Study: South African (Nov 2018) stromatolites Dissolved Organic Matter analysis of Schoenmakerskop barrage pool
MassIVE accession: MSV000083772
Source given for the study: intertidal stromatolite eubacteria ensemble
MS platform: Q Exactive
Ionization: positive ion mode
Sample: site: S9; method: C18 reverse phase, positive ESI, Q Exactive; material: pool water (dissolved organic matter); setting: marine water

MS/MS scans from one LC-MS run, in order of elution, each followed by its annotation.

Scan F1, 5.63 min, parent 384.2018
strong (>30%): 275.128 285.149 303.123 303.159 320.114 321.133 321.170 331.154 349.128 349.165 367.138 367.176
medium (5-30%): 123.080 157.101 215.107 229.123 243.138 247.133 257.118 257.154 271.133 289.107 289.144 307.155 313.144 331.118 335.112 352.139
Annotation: C19H30NO7+; most likely C19H26O7 as [M+NH4]+. No structure assigned.
Peak formulas, by exact mass: 123.080 C8H11O+; 157.101 C12H13+; 243.138 C16H19O2+; 247.133 C15H19O3+; 257.118 C16H17O3+; 257.154 C17H21O2+; 271.133 C17H19O3+; 275.128 C16H19O4+; 285.149 C18H21O3+; 289.107 C16H17O5+; 289.144 C17H21O4+; 303.123 C17H19O5+; 303.159 C18H23O4+; 307.155 C17H23O5+; 313.144 C19H21O4+; 321.133 C17H21O6+; 321.170 C18H25O5+; 331.154 C19H23O5+; 349.165 C19H25O6+; 367.176 C19H27O7+

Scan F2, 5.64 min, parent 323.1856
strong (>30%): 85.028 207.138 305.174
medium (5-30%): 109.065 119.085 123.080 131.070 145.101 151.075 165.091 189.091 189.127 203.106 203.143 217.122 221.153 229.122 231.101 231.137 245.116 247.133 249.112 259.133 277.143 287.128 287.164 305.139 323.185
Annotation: Composition C18H27O5+; not identified further.
Peak formulas, by exact mass: 85.028 C4H5O2+; 109.065 C7H9O+; 119.085 C9H11+; 123.080 C8H11O+; 131.070 C6H11O3+; 145.101 C11H13+; 151.075 C9H11O2+; 165.091 C10H13O2+; 189.091 C12H13O2+; 189.127 C13H17O+; 203.106 C13H15O2+; 203.143 C14H19O+; 207.138 C13H19O2+; 217.122 C14H17O2+; 221.153 C14H21O2+; 229.122 C15H17O2+; 231.137 C15H19O2+; 245.116 C15H17O3+; 247.133 C15H19O3+; 249.112 C14H17O4+; 259.133 C16H19O3+; 277.143 C16H21O4+; 287.164 C18H23O3+; 305.174 C18H25O4+; 323.185 C18H27O5+ (precursor)

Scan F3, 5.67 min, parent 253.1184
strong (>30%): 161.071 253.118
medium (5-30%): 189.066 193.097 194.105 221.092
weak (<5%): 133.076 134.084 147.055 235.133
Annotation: C12H17N2O4+; most likely C12H16N2O4 as [M+H]+. No structure assigned.
Peak formulas, by exact mass: 133.076 C8H9N2+; 147.055 C8H7N2O+; 161.071 C9H9N2O+; 189.066 C10H9N2O2+; 193.097 C10H13N2O2+; 194.105 C10H14N2O2+•; 221.092 C11H13N2O3+; 253.118 C12H17N2O4+ (precursor)
Ranked candidates for C12H16N2O4 [M+H]+: methyl 3-[5-(3-methoxy-3-oxopropyl)pyrazin-2-yl]propanoate, COC(=O)CCc1cnc(CCC(=O)OC)cn1 (0.11); none of these (0.89)

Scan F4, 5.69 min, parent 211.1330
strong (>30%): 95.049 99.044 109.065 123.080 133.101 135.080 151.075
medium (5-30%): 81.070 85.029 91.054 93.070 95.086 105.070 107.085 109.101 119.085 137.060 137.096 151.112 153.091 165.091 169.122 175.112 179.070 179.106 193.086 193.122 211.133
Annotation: Composition C12H19O3+; not identified further.
Peak formulas, by exact mass: 81.070 C6H9+; 85.029 C4H5O2+; 91.054 C7H7+; 93.070 C7H9+; 95.049 C6H7O+; 95.086 C7H11+; 99.044 C5H7O2+; 105.070 C8H9+; 107.085 C8H11+; 109.065 C7H9O+; 109.101 C8H13+; 119.085 C9H11+; 123.080 C8H11O+; 133.101 C10H13+; 135.080 C9H11O+; 137.060 C8H9O2+; 137.096 C9H13O+; 151.075 C9H11O2+; 151.112 C10H15O+; 153.091 C9H13O2+; 165.091 C10H13O2+; 169.122 C10H17O2+; 175.112 C12H15O+; 179.106 C11H15O2+; 193.122 C12H17O2+; 211.133 C12H19O3+ (precursor)

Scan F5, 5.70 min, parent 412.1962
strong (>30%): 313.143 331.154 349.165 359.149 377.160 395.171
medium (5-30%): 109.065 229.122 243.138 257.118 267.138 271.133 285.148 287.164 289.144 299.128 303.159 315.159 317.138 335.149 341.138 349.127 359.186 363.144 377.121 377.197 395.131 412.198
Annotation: C20H30NO8+; most likely C20H26O8 as [M+NH4]+. No structure assigned.
Peak formulas, by exact mass: 109.065 C7H9O+; 229.122 C15H17O2+; 243.138 C16H19O2+; 267.138 C18H19O2+; 271.133 C17H19O3+; 285.148 C18H21O3+; 287.164 C18H23O3+; 289.144 C17H21O4+; 299.128 C18H19O4+; 303.159 C18H23O4+; 313.143 C19H21O4+; 315.159 C19H23O4+; 317.138 C18H21O5+; 331.154 C19H23O5+; 335.149 C18H23O6+; 341.138 C20H21O5+; 349.127 C18H21O7+; 349.165 C19H25O6+; 359.149 C20H23O6+; 363.144 C19H23O7+; 377.160 C20H25O7+; 395.171 C20H27O8+; 412.198 C20H30NO8+ (precursor)

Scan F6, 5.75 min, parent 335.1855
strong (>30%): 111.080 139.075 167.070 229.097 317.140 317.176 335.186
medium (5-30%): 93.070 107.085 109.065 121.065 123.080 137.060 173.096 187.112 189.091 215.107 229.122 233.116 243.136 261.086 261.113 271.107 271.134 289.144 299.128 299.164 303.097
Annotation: Composition C19H27O5+; not identified further.
Peak formulas, by exact mass: 93.070 C7H9+; 107.085 C8H11+; 109.065 C7H9O+; 111.080 C7H11O+; 121.065 C8H9O+; 123.080 C8H11O+; 137.060 C8H9O2+; 139.075 C8H11O2+; 167.070 C9H11O3+; 173.096 C12H13O+; 187.112 C13H15O+; 189.091 C12H13O2+; 215.107 C14H15O2+; 229.122 C15H17O2+; 233.116 C14H17O3+; 261.113 C15H17O4+; 271.134 C17H19O3+; 289.144 C17H21O4+; 299.164 C19H23O3+; 317.176 C19H25O4+; 335.186 C19H27O5+ (precursor)

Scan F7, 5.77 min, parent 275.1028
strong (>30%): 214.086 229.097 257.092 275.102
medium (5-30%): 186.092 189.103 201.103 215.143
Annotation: C14H15N2O4+; most likely C14H14N2O4 as [M+H]+. No structure assigned.
Peak formulas, by exact mass: 186.092 C12H12NO+; 189.103 C11H13N2O+; 201.103 C12H13N2O+; 214.086 C13H12NO2+; 229.097 C13H13N2O2+; 257.092 C14H13N2O3+; 275.102 C14H15N2O4+ (precursor)

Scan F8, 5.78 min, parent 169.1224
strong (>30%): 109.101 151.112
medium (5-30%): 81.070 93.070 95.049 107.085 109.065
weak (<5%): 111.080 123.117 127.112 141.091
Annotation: Composition C10H17O2+; not identified further.
Peak formulas, by exact mass: 81.070 C6H9+; 93.070 C7H9+; 95.049 C6H7O+; 107.085 C8H11+; 109.065 C7H9O+; 109.101 C8H13+; 111.080 C7H11O+; 123.117 C9H15+; 127.112 C8H15O+; 141.091 C8H13O2+; 151.112 C10H15O+

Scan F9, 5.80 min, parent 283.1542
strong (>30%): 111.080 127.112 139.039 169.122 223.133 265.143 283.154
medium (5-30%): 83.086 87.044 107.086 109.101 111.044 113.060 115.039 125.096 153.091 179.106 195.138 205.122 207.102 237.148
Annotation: Composition C15H23O5+; not identified further.
Peak formulas, by exact mass: 83.086 C6H11+; 87.044 C4H7O2+; 107.086 C8H11+; 109.101 C8H13+; 111.044 C6H7O2+; 111.080 C7H11O+; 113.060 C6H9O2+; 115.039 C5H7O3+; 125.096 C8H13O+; 127.112 C8H15O+; 139.039 C7H7O3+; 153.091 C9H13O2+; 169.122 C10H17O2+; 179.106 C11H15O2+; 195.138 C12H19O2+; 205.122 C13H17O2+; 207.102 C12H15O3+; 223.133 C13H19O3+; 237.148 C14H21O3+; 265.143 C15H21O4+; 283.154 C15H23O5+ (precursor)

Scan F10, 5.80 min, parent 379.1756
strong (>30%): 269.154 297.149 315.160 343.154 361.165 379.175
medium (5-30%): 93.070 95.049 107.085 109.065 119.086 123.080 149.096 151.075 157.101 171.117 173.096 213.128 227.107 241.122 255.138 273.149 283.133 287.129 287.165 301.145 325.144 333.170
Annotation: C20H27O7+; most likely C20H26O7 as [M+H]+. No structure assigned.
Peak formulas, by exact mass: 93.070 C7H9+; 95.049 C6H7O+; 107.085 C8H11+; 109.065 C7H9O+; 119.086 C9H11+; 123.080 C8H11O+; 149.096 C10H13O+; 151.075 C9H11O2+; 157.101 C12H13+; 171.117 C13H15+; 173.096 C12H13O+; 213.128 C15H17O+; 227.107 C15H15O2+; 241.122 C16H17O2+; 255.138 C17H19O2+; 269.154 C18H21O2+; 273.149 C17H21O3+; 283.133 C18H19O3+; 287.129 C17H19O4+; 287.165 C18H23O3+; 297.149 C19H21O3+; 315.160 C19H23O4+; 325.144 C20H21O4+; 333.170 C19H25O5+; 343.154 C20H23O5+; 361.165 C20H25O6+; 379.175 C20H27O7+ (precursor)

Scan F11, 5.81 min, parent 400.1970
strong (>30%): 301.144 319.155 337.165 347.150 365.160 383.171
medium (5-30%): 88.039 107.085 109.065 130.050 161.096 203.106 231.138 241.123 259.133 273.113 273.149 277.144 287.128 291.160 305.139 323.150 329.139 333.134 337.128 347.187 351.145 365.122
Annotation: Composition C19H30NO8+; not identified further.
Peak formulas, by exact mass: 107.085 C8H11+; 109.065 C7H9O+; 161.096 C11H13O+; 203.106 C13H15O2+; 231.138 C15H19O2+; 241.123 C16H17O2+; 259.133 C16H19O3+; 273.149 C17H21O3+; 277.144 C16H21O4+; 287.128 C17H19O4+; 291.160 C17H23O4+; 301.144 C18H21O4+; 305.139 C17H21O5+; 319.155 C18H23O5+; 323.150 C17H23O6+; 329.139 C19H21O5+; 333.134 C18H21O6+; 337.128 C17H21O7+; 337.165 C18H25O6+; 347.150 C19H23O6+; 351.145 C18H23O7+; 365.160 C19H25O7+; 383.171 C19H27O8+

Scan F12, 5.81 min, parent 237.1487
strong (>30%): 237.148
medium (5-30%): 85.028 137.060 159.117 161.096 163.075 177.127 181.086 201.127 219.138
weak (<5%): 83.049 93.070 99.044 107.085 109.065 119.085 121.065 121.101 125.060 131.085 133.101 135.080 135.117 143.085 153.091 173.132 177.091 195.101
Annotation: Composition C14H21O3+; not identified further. May be an in-source fragment of F9.
Peak formulas, by exact mass: 83.049 C5H7O+; 85.028 C4H5O2+; 93.070 C7H9+; 99.044 C5H7O2+; 107.085 C8H11+; 109.065 C7H9O+; 119.085 C9H11+; 121.065 C8H9O+; 121.101 C9H13+; 125.060 C7H9O2+; 131.085 C10H11+; 133.101 C10H13+; 135.080 C9H11O+; 135.117 C10H15+; 137.060 C8H9O2+; 143.085 C11H11+; 153.091 C9H13O2+; 159.117 C12H15+; 161.096 C11H13O+; 163.075 C10H11O2+; 173.132 C13H17+; 177.091 C11H13O2+; 177.127 C12H17O+; 181.086 C10H13O3+; 195.101 C11H15O3+; 201.127 C14H17O+; 219.138 C14H19O2+; 237.148 C14H21O3+ (precursor)
